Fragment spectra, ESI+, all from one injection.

{"spectrum_id": "S1", "selected_ion_mz": 179.1067, "charge_state": "1+", "peak_list": [[179.1058,100,"C11H15O2+ precursor"],[161.0961,29,"C11H13O+ loss of H2O"],[151.1122,4,"C10H15O+ loss of CO"],[151.0757,5,"C9H11O2+ loss of C2H4"],[138.0909,16],[137.0962,7,"C9H13O+ loss of C2H2O"],[137.0706,4],[137.0592,4,"C8H9O2+ loss of C3H6"],[135.1164,4,"C10H15+ loss of CO2"],[133.1013,56],[133.0648,7,"C9H9O+ loss of C2H6O"],[121.0650,15,"C8H9O+ loss of C3H6O"],[119.0858,13,"C9H11+ loss of C2H4O2"],[119.0494,7,"C8H7O+ loss of C3H8O"],[110.0969,7],[109.1015,5,"C8H13+ loss of C3H2O2"],[109.0649,4,"C7H9O+ loss of C4H6O"],[107.0860,25,"C8H11+ loss of C3H4O2"],[105.0703,17,"C8H9+ loss of C3H6O2"],[95.0497,6,"C6H7O+ loss of C5H8O"],[93.0703,14,"C7H9+ loss of C4H6O2"],[91.0548,12,"C7H7+ loss of C4H8O2"]]}
-> Ion formula C11H15O2+; adduct and structure open. Observed at 4.6 min.

{"spectrum_id": "S2", "selected_ion_mz": 251.1853, "charge_state": "1+", "peak_list": [[251.1821,30],[237.0617,3],[234.1126,7],[233.1183,4],[219.1161,5],[206.1176,6],[193.1434,3],[191.1052,6],[189.1275,9],[188.1073,3],[175.1330,13,"C9H19O3+ loss of C3H8O2"],[173.0962,3],[163.1117,5,"C11H15O+ loss of CH12O4"],[149.0967,3],[147.0807,5],[145.1012,3],[138.0914,8],[135.1020,4,"C6H15O3+"],[117.0913,100,"C6H13O2+"],[112.0760,3],[99.0809,5,"C6H11O+"],[96.0449,4]]}
-> C12H27O5+; most likely C12H26O5 as [M+H]+. No structure assigned. Likely class: Organooxygen compounds. Observed at 4.6 min.

{"spectrum_id": "S3", "selected_ion_mz": 370.1862, "charge_state": "1+", "peak_list": [[353.1607,46,"C18H25O7+ loss of NH3"],[353.1234,17],[335.1497,65,"C18H23O6+ loss of H2O + NH3"],[335.1126,16],[317.1748,10],[317.1392,38,"C18H21O5+ loss of 2 H2O + NH3"],[307.1547,19,"C17H23O5+ loss of CH5NO2"],[307.1181,12,"C16H19O6+ loss of C2H9NO"],[299.1287,15,"C18H19O4+ loss of H9NO3"],[293.1417,9],[289.1442,30,"C17H21O4+ loss of CH7NO3"],[275.1289,12,"C16H19O4+ loss of C2H9NO3"],[272.2589,12],[271.1334,17,"C17H19O3+ loss of CH9NO4"],[257.1180,9,"C16H17O3+"],[243.1383,12,"C16H19O2+"],[229.1214,11],[159.0653,100,"C7H11O4+"],[133.0862,11],[115.0393,9,"C5H7O3+"],[99.0445,31,"C5H7O2+"],[89.0604,15,"C4H9O2+"]]}
-> C18H28NO7+; most likely C18H24O7 as [M+NH4]+. No structure assigned. Observed at 4.6 min.

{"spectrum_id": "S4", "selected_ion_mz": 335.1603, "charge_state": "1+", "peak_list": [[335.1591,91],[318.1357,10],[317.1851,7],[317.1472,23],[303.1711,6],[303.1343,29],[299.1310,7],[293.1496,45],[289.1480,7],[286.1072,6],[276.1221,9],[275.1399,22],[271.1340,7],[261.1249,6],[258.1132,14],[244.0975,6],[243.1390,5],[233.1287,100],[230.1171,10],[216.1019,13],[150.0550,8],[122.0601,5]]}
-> No annotation. Observed at 4.6 min.

{"spectrum_id": "S5", "selected_ion_mz": 323.1602, "charge_state": "1+", "peak_list": [[323.1583,36,"C16H23N2O5+ precursor"],[306.1337,19,"C16H20NO5+ loss of NH3"],[305.1472,18],[291.1343,20,"C15H19N2O4+ loss of CH4O"],[287.1279,5],[278.1373,6],[263.1414,7],[259.1339,7],[246.1131,9,"C14H16NO3+ loss of C2H7NO2"],[245.1282,8],[186.0910,5,"C12H12NO+"],[180.1020,65,"C10H14NO2+"],[171.1171,4,"C13H15+"],[163.0751,7,"C10H11O2+"],[144.0657,6,"C6H10NO3+"],[124.0759,8,"C7H10NO+"],[121.0650,9,"C8H9O+"],[120.0811,100,"C8H10N+"],[119.0860,4,"C9H11+"],[110.0604,5,"C6H8NO+"],[98.0605,7,"C5H8NO+"],[84.0450,21,"C4H6NO+"]]}
-> C16H23N2O5+; most likely C16H22N2O5 as [M+H]+. No structure assigned. Likely class: Carboxylic acids and derivatives. Observed at 4.6 min.
Possible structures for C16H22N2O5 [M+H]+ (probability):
0.19 COC(=O)C(N)CCC(=O)NC(Cc1ccccc1)C(=O)OC (in silico)
0.81 something else

{"spectrum_id": "S6", "selected_ion_mz": 394.1862, "charge_state": "1+", "peak_list": [[377.1620,100,"C20H25O7+ loss of NH3"],[377.1222,17],[376.1760,32,"C20H26NO6+ loss of H2O"],[362.1667,14],[359.1494,96,"C20H23O6+ loss of H2O + NH3"],[359.1125,14],[358.1657,12,"C20H24NO5+ loss of 2 H2O"],[348.1460,13,"C18H22NO6+ loss of C2H6O"],[341.1389,34,"C20H21O5+ loss of 2 H2O + NH3"],[331.1549,30,"C19H23O5+ loss of CH5NO2"],[317.1431,15],[313.1439,44,"C19H21O4+ loss of CH7NO3"],[295.1328,18,"C19H19O3+ loss of CH9NO4"],[285.1492,18,"C18H21O3+"],[267.1382,15,"C18H19O2+"],[253.1225,14,"C17H17O2+"],[225.1273,13,"C16H17O+"],[157.1014,12,"C12H13+"],[121.0652,12,"C8H9O+"],[119.0858,13,"C9H11+"],[109.0651,14,"C7H9O+"],[95.0496,11,"C6H7O+"]]}
-> Ion formula C20H28NO7+; adduct and structure open. Observed at 4.6 min.

{"spectrum_id": "S7", "selected_ion_mz": 307.1652, "charge_state": "1+", "peak_list": [[307.1649,93,"C16H23N2O4+ precursor"],[290.1380,12],[289.1508,9],[275.1389,100,"C15H19N2O3+ loss of CH4O"],[262.1440,12,"C15H20NO3+ loss of CH3NO"],[258.1126,6,"C15H16NO3+ loss of CH7NO"],[257.1285,20,"C15H17N2O2+ loss of CH6O2"],[247.1447,29,"C14H19N2O2+ loss of C2H4O2"],[232.1334,9,"C14H18NO2+ loss of C2H5NO2"],[230.1175,8,"C14H16NO2+ loss of C2H7NO2"],[229.1361,8],[220.1201,16],[219.1133,24,"C12H15N2O2+ loss of C4H8O2"],[202.1096,7],[174.0915,6,"C11H12NO+"],[154.0862,21,"C8H12NO2+"],[150.0912,8,"C9H12NO+"],[150.0551,23,"C8H8NO2+"],[138.0913,9,"C8H12NO+"],[126.0916,9,"C7H12NO+"],[124.0759,9,"C7H10NO+"],[122.0603,16,"C7H8NO+"]]}
-> Ion formula C16H23N2O4+; adduct and structure open. Observed at 4.6 min.

{"spectrum_id": "S8", "selected_ion_mz": 279.1704, "charge_state": "1+", "peak_list": [[279.1698,22,"C15H23N2O3+ precursor"],[265.0450,3],[262.1443,4,"C15H20NO3+ loss of NH3"],[261.1538,3],[261.1214,3],[247.1449,3],[247.1085,2],[234.1121,4],[219.1501,3],[215.1069,2],[180.1020,100,"C10H14NO2+ loss of C5H9NO"],[173.0958,3],[163.0754,4,"C10H11O2+"],[159.0804,2],[149.0234,3],[145.1012,2],[132.1021,5,"C6H14NO2+"],[124.0761,3],[121.0651,4],[120.0811,84,"C8H10N+"],[93.0705,2]]}
-> C15H23N2O3+; most likely C15H22N2O3 as [M+H]+. No structure assigned. Likely class: Carboxylic acids and derivatives. Observed at 4.7 min.
Possible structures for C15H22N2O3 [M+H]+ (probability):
0.18 COC(=O)C(Cc1ccccc1)NC(=O)C(N)C(C)C
0.82 something else

{"spectrum_id": "S9", "selected_ion_mz": 320.2221, "charge_state": "1+", "peak_list": [[320.2223,100,"C19H30NO3+ precursor"],[303.1312,1],[302.2117,2,"C19H28NO2+ loss of H2O"],[302.1763,3],[302.1404,4],[288.1973,2,"C18H26NO2+ loss of CH4O"],[288.1410,2],[276.1955,1],[275.1394,1],[274.1822,1],[274.1455,1],[271.1138,1],[260.2012,6,"C17H26NO+ loss of C2H4O2"],[242.1187,1],[136.0755,1,"C8H10NO+"],[133.1014,1],[124.1121,1,"C8H14N+"],[123.0807,1,"C8H11O+"],[107.0859,1,"C8H11+"],[105.0703,1,"C8H9+"],[99.0446,1,"C5H7O2+"],[97.0652,1,"C6H9O+"]]}
-> Ion formula C19H30NO3+; adduct and structure open. Observed at 4.7 min.

{"spectrum_id": "S10", "selected_ion_mz": 652.4118, "charge_state": "1+", "peak_list": [[635.3849,3,"C28H59O15+ loss of NH3"],[221.1381,2],[177.1123,14,"C8H17O4+"],[133.0861,63],[131.0705,4,"C6H11O3+"],[117.0912,2,"C6H13O2+"],[89.0603,100,"C4H9O2+"],[87.0447,15,"C4H7O2+"]]}
-> C28H58O15, [M+NH4]+: HO-PEG14-OH or an isomer (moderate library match). OCCOCCOCCOCCOCCOCCOCCOCCOCCOCCOCCOCCOCCOCCO. Observed at 4.7 min.

{"spectrum_id": "S11", "selected_ion_mz": 453.3437, "charge_state": "1+", "peak_list": [[453.3435,100,"C24H45N4O4+ precursor"],[435.3330,36,"C24H43N4O3+ loss of H2O"],[417.3235,2,"C24H41N4O2+ loss of 2 H2O"],[336.2280,10,"C18H30N3O3+"],[335.2443,2,"C18H31N4O2+"],[326.2801,6,"C18H36N3O2+"],[308.2692,1],[228.1596,3,"C12H22NO3+"],[227.1754,2,"C12H23N2O2+"],[226.1913,13,"C12H24N3O+"],[210.1488,32,"C12H20NO2+"],[209.1648,34,"C12H21N2O+"],[192.1381,1],[182.1540,11,"C11H20NO+"],[140.0706,2,"C7H10NO2+"],[139.0865,4,"C7H11N2O+"],[128.0708,4,"C6H10NO2+"],[127.0868,2,"C6H11N2O+"],[111.0443,3,"C6H7O2+"],[100.1125,35,"C6H14N+"],[100.0762,1],[83.0861,3,"C6H11+"]]}
-> Ion formula C24H45N4O4+; adduct and structure open. Likely class: Lactams. Observed at 4.7 min.

{"spectrum_id": "S12", "selected_ion_mz": 382.1862, "charge_state": "1+", "peak_list": [[365.1608,85,"C19H25O7+ loss of NH3"],[365.1232,16],[364.1783,14],[347.1855,12],[347.1495,91,"C19H23O6+ loss of H2O + NH3"],[347.1120,17],[329.1753,17],[329.1384,43,"C19H21O5+ loss of 2 H2O + NH3"],[319.1552,30,"C18H23O5+ loss of CH5NO2"],[319.1176,12,"C17H19O6+ loss of C2H9NO"],[305.1390,12,"C17H21O5+ loss of C2H7NO2"],[301.1429,38],[287.1288,14,"C17H19O4+ loss of C2H9NO3"],[283.1332,28,"C18H19O3+ loss of CH9NO4"],[273.1489,13,"C17H21O3+"],[269.1177,11,"C17H17O3+"],[259.1331,15,"C16H19O3+"],[255.1385,17,"C17H19O2+"],[241.1231,13,"C16H17O2+"],[171.1167,10,"C13H15+"],[99.0445,11,"C5H7O2+"],[96.0813,100]]}
-> Ion formula C19H28NO7+; adduct and structure open. Observed at 4.7 min.

{"spectrum_id": "S13", "selected_ion_mz": 305.1498, "charge_state": "1+", "peak_list": [[305.1488,100,"C16H21N2O4+ precursor"],[288.1238,8,"C16H18NO4+ loss of NH3"],[287.1714,9],[287.1365,16],[287.1017,14],[273.1597,11],[273.1238,24,"C15H17N2O3+ loss of CH4O"],[273.0880,5],[260.1277,8],[259.1366,7],[245.1304,22],[228.1026,6,"C14H14NO2+ loss of C2H7NO2"],[213.1249,5,"C10H17N2O3+ loss of C6H4O"],[182.0812,19,"C9H12NO3+"],[171.1171,7,"C13H15+"],[164.0707,91,"C9H10NO2+"],[159.1168,6,"C12H15+"],[157.1009,6,"C12H13+"],[152.0708,28,"C8H10NO2+"],[145.1013,5,"C11H13+"],[136.0758,63,"C8H10NO+"],[124.0759,15,"C7H10NO+"]]}
-> Ion formula C16H21N2O4+; adduct and structure open. Another ion of the same compound would help confirm this. Observed at 4.7 min.

{"spectrum_id": "S14", "selected_ion_mz": 250.1438, "charge_state": "1+", "peak_list": [[250.1437,100,"C14H20NO3+ precursor"],[232.1327,5],[232.0968,2],[218.1540,11],[206.1176,33,"C12H16NO2+ loss of C2H4O"],[204.1382,5,"C13H18NO+ loss of CH2O2"],[190.1215,2],[190.0857,2],[188.1070,6,"C12H14NO+ loss of C2H6O2"],[176.1435,3],[138.0551,77,"C7H8NO2+"],[122.0601,2],[110.0604,7,"C6H8NO+"]]}
-> Ion formula C14H20NO3+; adduct and structure open. Observed at 4.8 min.

{"spectrum_id": "S15", "selected_ion_mz": 197.1173, "charge_state": "1+", "peak_list": [[197.1172,92,"C11H17O3+ precursor"],[179.1066,100,"C11H15O2+ loss of H2O"],[161.0960,30,"C11H13O+ loss of 2 H2O"],[151.1117,5,"C10H15O+ loss of CH2O2"],[137.0960,5,"C9H13O+ loss of C2H4O2"],[137.0597,3,"C8H9O2+ loss of C3H8O"],[135.1168,56,"C10H15+ loss of CH2O3"],[133.1012,36],[123.0443,2,"C7H7O2+ loss of C4H10O"],[121.0650,4,"C8H9O+ loss of C3H8O2"],[119.0857,4,"C9H11+ loss of C2H6O3"],[109.1015,3,"C8H13+ loss of C3H4O3"],[109.0651,3,"C7H9O+ loss of C4H8O2"],[107.0858,38,"C8H11+ loss of C3H6O3"],[105.0702,9,"C8H9+ loss of C3H8O3"],[95.0496,3,"C6H7O+"],[93.0703,11,"C7H9+"],[91.0547,5,"C7H7+"]]}
-> Level 2: Loliolide | C11H16O3 | [M+H]+ | OC1CC(C)(C)C2=CC(=O)OC2(C)C1. (Organoheterocyclic compounds > Benzofurans). Observed at 4.9 min.

{"spectrum_id": "S16", "selected_ion_mz": 331.1938, "charge_state": "1+", "peak_list": [[331.1964,100,"C17H31O4S+ precursor"],[187.1481,4,"C14H19+"],[173.1326,12,"C13H17+"],[163.0754,4,"C10H11O2+"],[153.0911,3,"C9H13O2+"],[149.1324,3,"C11H17+"],[145.1013,4,"C11H13+"],[135.0806,8,"C9H11O+"],[131.0856,4,"C10H11+"],[129.0735,6,"C7H13S+"],[123.1171,7,"C9H15+"],[121.1014,5,"C9H13+"],[121.0650,7,"C8H9O+"],[107.0859,9,"C8H11+"],[105.0703,3,"C8H9+"],[103.0394,4,"C4H7O3+"],[95.0860,9,"C7H11+"],[95.0497,5,"C6H7O+"],[93.0704,11,"C7H9+"],[83.0862,3,"C6H11+"],[81.0705,13,"C6H9+"],[79.0549,4,"C6H7+"]]}
-> Level 4: C17H30O4S | [M+H]+. Observed at 5.0 min.

{"spectrum_id": "S17", "selected_ion_mz": 264.1595, "charge_state": "1+", "peak_list": [[264.1599,100,"C15H22NO3+ precursor"],[247.0996,6],[246.1485,6],[246.1118,6],[232.1332,12,"C14H18NO2+ loss of CH4O"],[232.0971,5],[232.0063,11],[218.1180,3,"C13H16NO2+ loss of C2H6O"],[215.0916,16],[204.1372,4],[204.1013,4],[183.0652,3],[173.1328,2,"C13H17+ loss of C2H5NO3"],[155.0703,5,"C8H11O3+"],[150.0912,4,"C9H12NO+"],[149.0961,4,"C10H13O+"],[119.0859,14,"C9H11+"],[115.0757,34,"C6H11O2+"],[111.0444,2,"C6H7O2+"],[110.0969,3,"C7H12N+"],[96.0813,4,"C6H10N+"],[91.0550,2,"C7H7+"]]}
-> Ion formula C15H22NO3+; adduct and structure open. Observed at 5.0 min.

{"spectrum_id": "S18", "selected_ion_mz": 198.1125, "charge_state": "1+", "peak_list": [[198.1125,36,"C10H16NO3+ precursor"],[166.0863,12,"C9H12NO2+ loss of CH4O"],[138.0914,19,"C8H12NO+ loss of C2H4O2"],[124.0759,100,"C7H10NO+ loss of C3H6O2"],[110.0604,2],[96.0813,2]]}
-> C10H16NO3+; most likely C10H15NO3 as [M+H]+. No structure assigned. Observed at 5.0 min.

{"spectrum_id": "S19", "selected_ion_mz": 368.2070, "charge_state": "1+", "peak_list": [[368.2082,37,"C19H30NO6+ precursor"],[351.1813,48,"C19H27O6+ loss of NH3"],[351.1443,93],[350.1623,15],[333.1708,56,"C19H25O5+ loss of H2O + NH3"],[333.1335,82],[315.1596,100,"C19H23O4+ loss of 2 H2O + NH3"],[315.1230,29],[305.1755,19,"C18H25O4+ loss of CH5NO2"],[305.1389,40,"C17H21O5+ loss of C2H9NO"],[297.1489,15,"C19H21O3+ loss of H9NO3"],[287.1646,30,"C18H23O3+ loss of CH7NO3"],[287.1282,33,"C17H19O4+ loss of C2H11NO2"],[273.1133,15,"C16H17O4+ loss of C3H13NO2"],[269.1530,21],[269.1212,15],[259.1335,23,"C16H19O3+"],[243.1379,16,"C16H19O2+"],[229.1226,14],[227.1068,17],[171.1172,13,"C13H15+"],[120.0813,13]]}
-> C19H30NO6+; most likely C19H26O6 as [M+NH4]+. No structure assigned. Observed at 5.0 min.

{"spectrum_id": "S20", "selected_ion_mz": 326.1599, "charge_state": "1+", "peak_list": [[326.1600,14,"C16H24NO6+ precursor"],[309.1337,52,"C16H21O6+ loss of NH3"],[308.1503,15,"C16H22NO5+ loss of H2O"],[298.0707,44],[294.2061,44],[294.1326,11],[291.1590,17],[291.1230,37,"C16H19O5+ loss of H2O + NH3"],[276.1225,23],[263.1275,20],[245.1171,19,"C15H17O3+ loss of CH7NO3"],[217.1229,13,"C14H17O2+"],[212.1281,32,"C11H18NO3+"],[163.1329,100,"C8H19O3+"],[129.0548,28,"C6H9O3+"],[119.0857,11,"C9H11+"],[111.0444,12,"C6H7O2+"],[107.0707,34,"C4H11O3+"],[89.0603,30,"C4H9O2+"],[87.0446,12,"C4H7O2+"],[85.0290,56,"C4H5O2+"],[84.0815,20]]}
-> Ion formula C16H24NO6+; adduct and structure open. Observed at 5.1 min.

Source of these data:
Source given for the study: environmental samples
Instrument: Q Exactive
Study design: Dissolved organic matter from seawater collected during a student cruise in the California Current Ecosystem was extracted on PPL cartridges and profiled by LC-MS.
Material: seawater dissolved organic matter
Extract: solid-phase extraction, PPL cartridge
Setting: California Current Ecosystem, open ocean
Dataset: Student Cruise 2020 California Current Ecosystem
